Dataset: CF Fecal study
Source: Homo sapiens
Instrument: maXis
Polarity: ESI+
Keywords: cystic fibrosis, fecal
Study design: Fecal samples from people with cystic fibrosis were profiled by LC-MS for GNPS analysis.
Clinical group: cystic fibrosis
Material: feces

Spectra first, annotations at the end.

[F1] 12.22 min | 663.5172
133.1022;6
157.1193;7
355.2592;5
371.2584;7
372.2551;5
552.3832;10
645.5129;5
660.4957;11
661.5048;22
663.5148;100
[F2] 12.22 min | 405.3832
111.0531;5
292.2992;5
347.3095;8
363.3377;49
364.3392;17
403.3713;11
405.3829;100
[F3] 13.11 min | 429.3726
136.0848;6
137.0958;8 [C9H13O+]
163.1102;19
164.0842;13
165.0900;100 [C10H13O2+]
166.0943;6
177.0907;10 [C11H13O2+]
187.1065;4
191.1053;9 [C12H15O2+]
205.1214;4 [C13H17O2+]
317.2424;5
359.2928;4 [C24H39O2+ (C5H10 lost)]
429.3709;43 [C29H49O2+ (precursor)]
[F4] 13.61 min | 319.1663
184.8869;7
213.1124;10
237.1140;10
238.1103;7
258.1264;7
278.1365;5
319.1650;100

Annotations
F1 (663.5172): No confident match or formula.
F2 (405.3832): Unknown.
F3 (429.3726): Ion formula C29H49O2+; adduct and structure open. Class: Prenol lipids.
Chance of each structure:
Cc1c(C)c2c(c(C)c1O)CCC(C)(C=CCC(C)CCCC(C)CCCC(C)C)O2 as [M+H]+: 25%
13-hydroxy-alpha-tocopherol, Cc1c(C)c2c(c(C)c1O)CCC(C)(CCCC(C)CCCC(C)CCCC(C)CO)O2 as [M+H-H2O]+: 5%
C=C(C)C(CCC(C)CCCC(C)C)CCC1(C)CCc2c(C)c(O)c(C)c(C)c2O1 as [M+H]+: 4%
Cc1c(C)c2c(c(C)c1O)CCC(C)(CCCC(C)CCCC(C)CCCC(C)(C)O)O2 as [M+H-H2O]+: 4%
other: 62%
F4 (319.1663): No annotation.
